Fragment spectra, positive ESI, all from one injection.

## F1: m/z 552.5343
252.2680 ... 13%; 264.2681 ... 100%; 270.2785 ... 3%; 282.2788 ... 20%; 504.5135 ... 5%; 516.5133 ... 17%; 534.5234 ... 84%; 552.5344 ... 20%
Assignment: Fragments are those of a ceramide. Mass fits Cer 18:1;O2/17:0, C35H69NO3, as [M+H]+. Double-bond positions are not determined. Retention time: 430 s.
Fragment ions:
552.5344 C35H70NO3+ (precursor)
534.5234 C35H68NO2+ (loss of H2O)
516.5133 C35H66NO+ (loss of 2 H2O)
504.5135 C34H66NO+ (loss of CH4O2)
282.2788 C18H36NO+
264.2681 C18H34N+
252.2680 C17H34N+

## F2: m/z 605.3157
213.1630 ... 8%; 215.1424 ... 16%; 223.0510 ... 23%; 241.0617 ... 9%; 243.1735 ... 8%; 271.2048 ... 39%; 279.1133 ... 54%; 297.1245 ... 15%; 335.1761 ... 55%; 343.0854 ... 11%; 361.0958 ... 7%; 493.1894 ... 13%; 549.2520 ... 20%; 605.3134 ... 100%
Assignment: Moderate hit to Bis (2,4-di-tert-butylphenyl) pentaerythritol diphosphite, CC(C)(C)c1ccc(OP2OCC3(CO2)COP(Oc2ccc(C(C)(C)C)cc2C(C)(C)C)OC3)c(C(C)(C)C)c1; C33H50O6P2 as [M+H]+. The formula is firmer than the structure. Retention time: 437 s.
Fragment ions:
605.3134 C33H51O6P2+ (precursor)
271.2048 C19H27O+
243.1735 C17H23O+
223.0510 C11H12O3P+
215.1424 C15H19O+
213.1630 C16H21+

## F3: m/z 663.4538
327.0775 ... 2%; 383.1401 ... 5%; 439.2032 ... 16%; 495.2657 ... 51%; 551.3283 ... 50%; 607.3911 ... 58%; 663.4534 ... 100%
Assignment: C42H63O4P, seen as [M+H]+. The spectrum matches Tris(2,4-di-tert-butylphenyl)phosphate, CC(C)(C)c1ccc(OP(=O)(Oc2ccc(C(C)(C)C)cc2C(C)(C)C)Oc2ccc(C(C)(C)C)cc2C(C)(C)C)c(C(C)(C)C)c1 (MSI level 2). Regioisomers cannot be ruled out by MS2. Belongs to Organic phosphoric acids and derivatives. Retention time: 457 s.
Fragment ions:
663.4534 C42H64O4P+ (precursor)
607.3911 C38H56O4P+ (loss of C4H8)
551.3283 C34H48O4P+
495.2657 C30H40O4P+
439.2032 C26H32O4P+
383.1401 C22H24O4P+

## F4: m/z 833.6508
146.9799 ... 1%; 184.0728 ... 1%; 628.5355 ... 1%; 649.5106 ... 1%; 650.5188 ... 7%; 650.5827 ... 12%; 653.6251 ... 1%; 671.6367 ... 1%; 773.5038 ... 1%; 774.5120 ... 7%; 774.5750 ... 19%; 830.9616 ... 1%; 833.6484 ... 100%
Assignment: [M+Na]+ of SM 42:3;O2, C47H91N2O6P. (p = 0.92). Retention time: 465 s.
Fragment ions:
833.6484 C47H91N2NaO6P+ (precursor)
774.5750 C44H82NNaO6P+ (loss of C3H9N)
653.6251 C45H81O2+

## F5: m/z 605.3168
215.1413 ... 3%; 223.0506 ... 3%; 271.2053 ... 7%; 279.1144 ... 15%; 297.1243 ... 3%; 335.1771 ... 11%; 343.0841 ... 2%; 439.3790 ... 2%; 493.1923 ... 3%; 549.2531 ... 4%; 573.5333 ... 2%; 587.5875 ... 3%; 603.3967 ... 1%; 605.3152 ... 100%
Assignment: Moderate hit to Bis (2,4-di-tert-butylphenyl) pentaerythritol diphosphite, CC(C)(C)c1ccc(OP2OCC3(CO2)COP(Oc2ccc(C(C)(C)C)cc2C(C)(C)C)OC3)c(C(C)(C)C)c1; C33H50O6P2 as [M+H]+. The formula is firmer than the structure. Retention time: 466 s.
Fragment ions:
605.3152 C33H51O6P2+ (precursor)
335.1771 C19H28O3P+
271.2053 C19H27O+
215.1413 C15H19O+

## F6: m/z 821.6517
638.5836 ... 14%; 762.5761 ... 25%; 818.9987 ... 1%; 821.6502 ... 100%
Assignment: Likely formula C46H91N2O6P ([M+Na]+, ion C46H91N2NaO6P+). Class: Sphingolipids. (p = 0.99). Retention time: 468 s.
Fragment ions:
821.6502 C46H91N2NaO6P+ (precursor)
762.5761 C43H82NNaO6P+ (loss of C3H9N)

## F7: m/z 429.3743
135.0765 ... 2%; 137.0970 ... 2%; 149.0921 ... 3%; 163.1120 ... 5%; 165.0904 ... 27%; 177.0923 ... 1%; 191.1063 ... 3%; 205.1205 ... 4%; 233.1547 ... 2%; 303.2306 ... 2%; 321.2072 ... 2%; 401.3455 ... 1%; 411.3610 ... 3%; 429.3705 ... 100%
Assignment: The ion is C29H49O2+. Class: Prenol lipids. (p = 0.98). Retention time: 469 s.
Possible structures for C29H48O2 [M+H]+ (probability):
Cc1c(C)c2c(c(C)c1O)CCC(C)(C=CCC(C)CCCC(C)CCCC(C)C)O2 0.26
something else 0.74
Fragment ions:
429.3705 C29H49O2+ (precursor)
411.3610 C29H47O+ (loss of H2O)
303.2306 C20H31O2+
233.1547 C15H21O2+
205.1205 C13H17O2+
191.1063 C12H15O2+
165.0904 C10H13O2+
163.1120 C11H15O+
137.0970 C9H13O+

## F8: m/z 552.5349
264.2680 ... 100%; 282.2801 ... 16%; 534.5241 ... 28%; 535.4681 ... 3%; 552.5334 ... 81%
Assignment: Head-group and chain ions give ceramide: Cer 18:1;O2/17:0, C35H69NO3, [M+H]+. Retention time: 471 s.
Fragment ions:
552.5334 C35H70NO3+ (precursor)
534.5241 C35H68NO2+ (loss of H2O)
282.2801 C18H36NO+
264.2680 C18H34N+

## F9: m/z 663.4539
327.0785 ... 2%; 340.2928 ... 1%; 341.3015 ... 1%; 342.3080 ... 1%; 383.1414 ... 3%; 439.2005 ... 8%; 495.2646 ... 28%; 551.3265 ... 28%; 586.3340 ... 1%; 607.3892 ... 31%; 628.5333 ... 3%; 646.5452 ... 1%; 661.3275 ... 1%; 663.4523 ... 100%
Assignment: Tris(2,4-di-tert-butylphenyl)phosphate, C42H63O4P, [M+H]+, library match (level 2). SMILES CC(C)(C)c1ccc(OP(=O)(Oc2ccc(C(C)(C)C)cc2C(C)(C)C)Oc2ccc(C(C)(C)C)cc2C(C)(C)C)c(C(C)(C)C)c1. Belongs to Organic phosphoric acids and derivatives. Retention time: 482 s.
Fragment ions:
663.4523 C42H64O4P+ (precursor)
607.3892 C38H56O4P+ (loss of C4H8)
551.3265 C34H48O4P+
495.2646 C30H40O4P+
439.2005 C26H32O4P+
383.1414 C22H24O4P+

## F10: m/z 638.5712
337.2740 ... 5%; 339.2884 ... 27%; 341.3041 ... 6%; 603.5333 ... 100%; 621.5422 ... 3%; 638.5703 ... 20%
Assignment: [M+NH4]+ of DG 18:1_18:1, C39H72O5 (rule-based lipid annotation). Retention time: 488 s.
Fragment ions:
638.5703 C39H76NO5+ (precursor)
603.5333 C39H71O4+ (loss of H2O + NH3)
341.3041 C21H41O3+
339.2884 C21H39O3+
337.2740 C21H37O3+

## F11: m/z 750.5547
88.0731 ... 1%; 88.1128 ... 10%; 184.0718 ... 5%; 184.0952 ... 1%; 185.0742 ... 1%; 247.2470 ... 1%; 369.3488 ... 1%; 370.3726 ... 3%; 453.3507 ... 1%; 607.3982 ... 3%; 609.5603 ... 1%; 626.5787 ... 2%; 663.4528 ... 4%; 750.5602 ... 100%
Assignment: No annotation. Retention time: 488 s.

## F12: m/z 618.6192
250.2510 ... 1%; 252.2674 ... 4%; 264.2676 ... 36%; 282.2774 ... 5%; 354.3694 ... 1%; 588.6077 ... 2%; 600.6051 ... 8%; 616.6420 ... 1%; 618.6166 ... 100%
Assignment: Head-group and chain ions give ceramide: Cer 18:1;O2/23:0, C41H81NO3, [M+H-H2O]+. Retention time: 490 s.
Fragment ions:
618.6166 C41H80NO2+ (precursor)
600.6051 C41H78NO+ (loss of H2O)
588.6077 C40H78NO+ (loss of CH2O)
282.2774 C18H36NO+
264.2676 C18H34N+
252.2674 C17H34N+

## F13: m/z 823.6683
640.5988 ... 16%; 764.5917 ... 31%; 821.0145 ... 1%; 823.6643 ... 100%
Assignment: [M+Na]+ of SM 41:1;O2, C46H93N2O6P. (p = 0.95). Retention time: 491 s.
Fragment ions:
823.6643 C46H93N2NaO6P+ (precursor)
764.5917 C43H84NNaO6P+ (loss of C3H9N)

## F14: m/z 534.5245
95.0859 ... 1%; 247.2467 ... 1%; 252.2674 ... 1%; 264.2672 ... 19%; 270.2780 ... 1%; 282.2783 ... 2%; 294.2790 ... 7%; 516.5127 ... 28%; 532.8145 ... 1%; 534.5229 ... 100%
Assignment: Cer 18:1;O2/17:0, C35H69NO3, [M+H-H2O]+; ceramide by its class-specific fragments. Double-bond positions are not determined. Retention time: 510 s.
Fragment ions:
534.5229 C35H68NO2+ (precursor)
516.5127 C35H66NO+ (loss of H2O)
294.2790 C19H36NO+
282.2783 C18H36NO+
264.2672 C18H34N+
252.2674 C17H34N+

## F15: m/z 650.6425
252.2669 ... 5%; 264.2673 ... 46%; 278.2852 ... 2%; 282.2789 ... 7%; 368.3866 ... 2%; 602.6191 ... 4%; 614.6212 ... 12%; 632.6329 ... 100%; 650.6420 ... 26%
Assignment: Cer 18:1;O2/24:0, C42H83NO3, [M+H]+; ceramide by its class-specific fragments. Retention time: 534 s.
Fragment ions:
650.6420 C42H84NO3+ (precursor)
632.6329 C42H82NO2+ (loss of H2O)
614.6212 C42H80NO+ (loss of 2 H2O)
282.2789 C18H36NO+
264.2673 C18H34N+
252.2669 C17H34N+

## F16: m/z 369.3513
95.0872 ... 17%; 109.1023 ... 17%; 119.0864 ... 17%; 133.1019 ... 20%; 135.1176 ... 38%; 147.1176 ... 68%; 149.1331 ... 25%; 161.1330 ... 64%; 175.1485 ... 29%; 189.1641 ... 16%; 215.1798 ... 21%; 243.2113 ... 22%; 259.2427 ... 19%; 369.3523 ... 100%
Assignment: The ion is C27H45+. Class: Steroids and steroid derivatives. (p = 1.00). Retention time: 556 s.
Fragment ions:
369.3523 C27H45+ (precursor)
259.2427 C19H31+
243.2113 C18H27+
215.1798 C16H23+
189.1641 C14H21+
175.1485 C13H19+
161.1330 C12H17+
149.1331 C11H17+
147.1176 C11H15+
135.1176 C10H15+
133.1019 C10H13+
119.0864 C9H11+

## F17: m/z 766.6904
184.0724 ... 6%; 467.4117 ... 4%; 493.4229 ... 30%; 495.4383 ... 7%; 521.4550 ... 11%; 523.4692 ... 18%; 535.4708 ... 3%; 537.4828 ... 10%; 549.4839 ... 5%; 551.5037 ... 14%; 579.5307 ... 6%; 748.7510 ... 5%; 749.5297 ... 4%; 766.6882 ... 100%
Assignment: Lipid: TG 44:1 (C47H88O6, [M+NH4]+). Retention time: 594 s.
Fragment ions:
766.6882 C47H92NO6+ (precursor)
579.5307 C37H71O4+
551.5037 C35H67O4+
549.4839 C35H65O4+
535.4708 C34H63O4+
523.4692 C33H63O4+
521.4550 C33H61O4+
495.4383 C31H59O4+
493.4229 C31H57O4+
467.4117 C29H55O4+

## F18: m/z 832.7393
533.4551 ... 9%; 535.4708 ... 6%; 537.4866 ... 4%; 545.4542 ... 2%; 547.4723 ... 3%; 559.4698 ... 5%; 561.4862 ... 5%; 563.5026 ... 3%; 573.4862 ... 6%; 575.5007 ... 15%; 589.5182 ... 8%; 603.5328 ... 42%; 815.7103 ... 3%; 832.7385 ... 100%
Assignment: triacylglycerol; TG 49:3; C52H94O6; [M+NH4]+. Retention time: 604 s.
Fragment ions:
832.7385 C52H98NO6+ (precursor)
815.7103 C52H95O6+ (loss of NH3)
603.5328 C39H71O4+
589.5182 C38H69O4+
575.5007 C37H67O4+
573.4862 C37H65O4+
563.5026 C36H67O4+
561.4862 C36H65O4+
559.4698 C36H63O4+
547.4723 C35H63O4+
545.4542 C35H61O4+
537.4866 C34H65O4+
535.4708 C34H63O4+
533.4551 C34H61O4+

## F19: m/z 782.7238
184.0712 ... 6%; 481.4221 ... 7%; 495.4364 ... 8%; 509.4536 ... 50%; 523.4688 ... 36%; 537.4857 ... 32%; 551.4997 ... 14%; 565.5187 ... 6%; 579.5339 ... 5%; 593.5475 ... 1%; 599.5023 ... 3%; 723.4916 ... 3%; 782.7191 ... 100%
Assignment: triacylglycerol; TG 45:0; C48H92O6; [M+NH4]+. Retention time: 609 s.
Fragment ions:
782.7191 C48H96NO6+ (precursor)
579.5339 C37H71O4+
565.5187 C36H69O4+
551.4997 C35H67O4+
537.4857 C34H65O4+
523.4688 C33H63O4+
509.4536 C32H61O4+
495.4364 C31H59O4+
481.4221 C30H57O4+

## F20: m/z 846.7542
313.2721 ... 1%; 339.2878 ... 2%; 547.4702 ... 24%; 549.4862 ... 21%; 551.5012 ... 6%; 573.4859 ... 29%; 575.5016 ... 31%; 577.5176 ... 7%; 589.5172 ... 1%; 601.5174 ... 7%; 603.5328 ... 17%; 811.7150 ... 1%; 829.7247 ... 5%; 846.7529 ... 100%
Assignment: [M+NH4]+ of TG 50:3, C53H96O6 (rule-based lipid annotation). Retention time: 610 s.
Fragment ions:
846.7529 C53H100NO6+ (precursor)
829.7247 C53H97O6+ (loss of NH3)
603.5328 C39H71O4+
601.5174 C39H69O4+
577.5176 C37H69O4+
575.5016 C37H67O4+
573.4859 C37H65O4+
551.5012 C35H67O4+
549.4862 C35H65O4+
547.4702 C35H63O4+
339.2878 C21H39O3+

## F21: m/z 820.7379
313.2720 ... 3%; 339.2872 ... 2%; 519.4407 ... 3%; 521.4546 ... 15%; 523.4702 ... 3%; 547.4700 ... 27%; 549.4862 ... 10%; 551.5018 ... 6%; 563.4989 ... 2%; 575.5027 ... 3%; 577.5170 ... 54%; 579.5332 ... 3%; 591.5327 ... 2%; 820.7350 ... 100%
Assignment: Level 3: TG 48:2 | C51H94O6 | [M+NH4]+. Retention time: 612 s.
Fragment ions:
820.7350 C51H98NO6+ (precursor)
579.5332 C37H71O4+
577.5170 C37H69O4+
575.5027 C37H67O4+
551.5018 C35H67O4+
549.4862 C35H65O4+
547.4700 C35H63O4+
523.4702 C33H63O4+
521.4546 C33H61O4+
519.4407 C33H59O4+
339.2872 C21H39O3+
313.2720 C19H37O3+

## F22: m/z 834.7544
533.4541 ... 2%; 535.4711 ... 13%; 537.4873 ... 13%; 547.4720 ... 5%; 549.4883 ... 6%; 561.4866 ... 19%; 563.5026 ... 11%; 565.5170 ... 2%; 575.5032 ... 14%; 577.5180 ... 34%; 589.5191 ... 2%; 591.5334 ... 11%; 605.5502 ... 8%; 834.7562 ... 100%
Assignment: triacylglycerol; TG 49:2; C52H96O6; [M+NH4]+. Retention time: 617 s.
Fragment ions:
834.7562 C52H100NO6+ (precursor)
605.5502 C39H73O4+
591.5334 C38H71O4+
589.5191 C38H69O4+
577.5180 C37H69O4+
575.5032 C37H67O4+
565.5170 C36H69O4+
563.5026 C36H67O4+
561.4866 C36H65O4+
549.4883 C35H65O4+
547.4720 C35H63O4+
537.4873 C34H65O4+
535.4711 C34H63O4+
533.4541 C34H61O4+

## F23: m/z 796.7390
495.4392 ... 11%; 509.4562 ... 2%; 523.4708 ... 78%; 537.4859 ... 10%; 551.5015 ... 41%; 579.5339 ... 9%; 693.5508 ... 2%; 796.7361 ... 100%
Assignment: Lipid: TG 46:0 (C49H94O6, [M+NH4]+). Retention time: 620 s.
Fragment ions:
796.7361 C49H98NO6+ (precursor)
579.5339 C37H71O4+
551.5015 C35H67O4+
537.4859 C34H65O4+
523.4708 C33H63O4+
495.4392 C31H59O4+

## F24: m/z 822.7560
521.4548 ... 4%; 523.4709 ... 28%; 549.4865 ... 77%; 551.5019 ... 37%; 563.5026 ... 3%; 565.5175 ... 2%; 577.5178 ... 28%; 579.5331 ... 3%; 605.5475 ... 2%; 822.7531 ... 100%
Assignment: triacylglycerol; TG 48:1; C51H96O6; [M+NH4]+. Only the total of carbons and double bonds is known. Retention time: 620 s.
Fragment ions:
822.7531 C51H100NO6+ (precursor)
577.5178 C37H69O4+
551.5019 C35H67O4+
549.4865 C35H65O4+
523.4709 C33H63O4+
521.4548 C33H61O4+

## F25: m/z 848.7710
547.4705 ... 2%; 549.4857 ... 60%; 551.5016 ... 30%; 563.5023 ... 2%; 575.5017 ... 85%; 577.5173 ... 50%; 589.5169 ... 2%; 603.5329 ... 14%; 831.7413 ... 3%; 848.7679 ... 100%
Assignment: Level 3: TG 50:2 | C53H98O6 | [M+NH4]+. Retention time: 620 s.
Fragment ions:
848.7679 C53H102NO6+ (precursor)
603.5329 C39H71O4+
577.5173 C37H69O4+
575.5017 C37H67O4+
551.5016 C35H67O4+
549.4857 C35H65O4+

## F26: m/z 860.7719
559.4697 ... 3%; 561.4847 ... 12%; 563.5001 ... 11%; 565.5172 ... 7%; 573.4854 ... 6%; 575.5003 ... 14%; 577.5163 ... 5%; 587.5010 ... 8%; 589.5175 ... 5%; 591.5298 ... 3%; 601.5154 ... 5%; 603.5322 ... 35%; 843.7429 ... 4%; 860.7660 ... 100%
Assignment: [M+NH4]+ of TG 51:3, C54H98O6 (rule-based lipid annotation). Retention time: 620 s.
Fragment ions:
860.7660 C54H102NO6+ (precursor)
843.7429 C54H99O6+ (loss of NH3)
603.5322 C39H71O4+
601.5154 C39H69O4+
591.5298 C38H71O4+
589.5175 C38H69O4+
587.5010 C38H67O4+
577.5163 C37H69O4+
575.5003 C37H67O4+
573.4854 C37H65O4+
565.5172 C36H69O4+
563.5001 C36H67O4+
561.4847 C36H65O4+
559.4697 C36H63O4+

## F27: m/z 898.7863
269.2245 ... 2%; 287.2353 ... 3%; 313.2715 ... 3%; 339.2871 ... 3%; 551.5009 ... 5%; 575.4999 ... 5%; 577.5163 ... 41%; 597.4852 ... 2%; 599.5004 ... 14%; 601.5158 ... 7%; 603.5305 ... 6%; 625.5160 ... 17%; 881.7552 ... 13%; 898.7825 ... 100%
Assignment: [M+NH4]+ of TG 54:5, C57H100O6 (rule-based lipid annotation). Sum composition; the individual chains are not resolved. Retention time: 621 s.
Fragment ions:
898.7825 C57H104NO6+ (precursor)
881.7552 C57H101O6+ (loss of NH3)
625.5160 C41H69O4+
603.5305 C39H71O4+
601.5158 C39H69O4+
599.5004 C39H67O4+
597.4852 C39H65O4+
577.5163 C37H69O4+
575.4999 C37H67O4+
551.5009 C35H67O4+
339.2871 C21H39O3+
313.2715 C19H37O3+
287.2353 C20H31O+
269.2245 C20H29+

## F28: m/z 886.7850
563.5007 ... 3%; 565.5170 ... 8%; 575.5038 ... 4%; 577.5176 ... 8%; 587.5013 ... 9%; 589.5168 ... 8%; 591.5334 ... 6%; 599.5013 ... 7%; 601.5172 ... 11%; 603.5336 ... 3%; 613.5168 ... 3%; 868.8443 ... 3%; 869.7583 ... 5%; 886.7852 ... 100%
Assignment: triacylglycerol; TG 53:4; C56H100O6; [M+NH4]+. Only the total of carbons and double bonds is known. Retention time: 623 s.
Fragment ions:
886.7852 C56H104NO6+ (precursor)
869.7583 C56H101O6+ (loss of NH3)
613.5168 C40H69O4+
603.5336 C39H71O4+
601.5172 C39H69O4+
599.5013 C39H67O4+
591.5334 C38H71O4+
589.5168 C38H69O4+
587.5013 C38H67O4+
577.5176 C37H69O4+
575.5038 C37H67O4+
565.5170 C36H69O4+
563.5007 C36H67O4+

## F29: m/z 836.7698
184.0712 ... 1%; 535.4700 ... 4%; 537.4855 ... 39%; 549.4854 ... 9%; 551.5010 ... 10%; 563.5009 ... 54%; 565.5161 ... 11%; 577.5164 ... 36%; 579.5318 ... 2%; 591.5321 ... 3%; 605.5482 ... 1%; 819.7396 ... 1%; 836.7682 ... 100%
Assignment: Level 3: TG 49:1 | C52H98O6 | [M+NH4]+. Retention time: 627 s.
Fragment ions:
836.7682 C52H102NO6+ (precursor)
591.5321 C38H71O4+
577.5164 C37H69O4+
565.5161 C36H69O4+
563.5009 C36H67O4+
551.5010 C35H67O4+
549.4854 C35H65O4+
537.4855 C34H65O4+
535.4700 C34H63O4+

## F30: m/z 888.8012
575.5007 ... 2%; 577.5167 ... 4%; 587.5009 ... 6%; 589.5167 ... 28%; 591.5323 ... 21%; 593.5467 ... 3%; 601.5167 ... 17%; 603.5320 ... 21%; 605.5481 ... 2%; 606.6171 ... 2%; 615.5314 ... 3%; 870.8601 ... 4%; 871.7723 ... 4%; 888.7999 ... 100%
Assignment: Level 3: TG 53:3 | C56H102O6 | [M+NH4]+. Retention time: 634 s.
Fragment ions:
888.7999 C56H106NO6+ (precursor)
871.7723 C56H103O6+ (loss of NH3)
615.5314 C40H71O4+
606.6171 C40H80NO2+
605.5481 C39H73O4+
603.5320 C39H71O4+
601.5167 C39H69O4+
593.5467 C38H73O4+
591.5323 C38H71O4+
589.5167 C38H69O4+
587.5009 C38H67O4+
577.5167 C37H69O4+
575.5007 C37H67O4+

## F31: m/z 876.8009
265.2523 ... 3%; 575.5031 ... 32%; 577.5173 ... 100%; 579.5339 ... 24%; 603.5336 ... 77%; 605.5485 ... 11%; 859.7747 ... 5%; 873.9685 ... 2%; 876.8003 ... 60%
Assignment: triacylglycerol; TG 52:2; C55H102O6; [M+NH4]+. Retention time: 636 s.
Fragment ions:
876.8003 C55H106NO6+ (precursor)
859.7747 C55H103O6+ (loss of NH3)
605.5485 C39H73O4+
603.5336 C39H71O4+
579.5339 C37H71O4+
577.5173 C37H69O4+
575.5031 C37H67O4+

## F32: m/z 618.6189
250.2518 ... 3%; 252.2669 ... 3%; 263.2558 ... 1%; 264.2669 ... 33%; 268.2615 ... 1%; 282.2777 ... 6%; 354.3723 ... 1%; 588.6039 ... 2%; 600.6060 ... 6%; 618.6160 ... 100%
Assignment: Head-group and chain ions give ceramide: Cer 18:1;O2/23:0, C41H81NO3, [M+H-H2O]+. Retention time: 637 s.
Fragment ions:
600.6060 C41H78NO+ (loss of H2O)
588.6039 C40H78NO+ (loss of CH2O)
354.3723 C23H48NO+
282.2777 C18H36NO+
264.2669 C18H34N+
252.2669 C17H34N+
250.2518 C17H32N+

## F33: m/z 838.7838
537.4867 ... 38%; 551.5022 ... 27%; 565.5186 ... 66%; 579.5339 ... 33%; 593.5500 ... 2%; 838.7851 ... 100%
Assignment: triacylglycerol; TG 49:0; C52H100O6; [M+NH4]+. Retention time: 640 s.
Fragment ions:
838.7851 C52H104NO6+ (precursor)
579.5339 C37H71O4+
565.5186 C36H69O4+
551.5022 C35H67O4+
537.4867 C34H65O4+

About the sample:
Source: Ovis aries
Study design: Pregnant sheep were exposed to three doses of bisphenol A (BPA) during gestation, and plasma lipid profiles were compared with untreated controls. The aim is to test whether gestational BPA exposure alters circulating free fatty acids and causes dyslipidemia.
Dose: none
Material: plasma
Treatment: untreated control
Study: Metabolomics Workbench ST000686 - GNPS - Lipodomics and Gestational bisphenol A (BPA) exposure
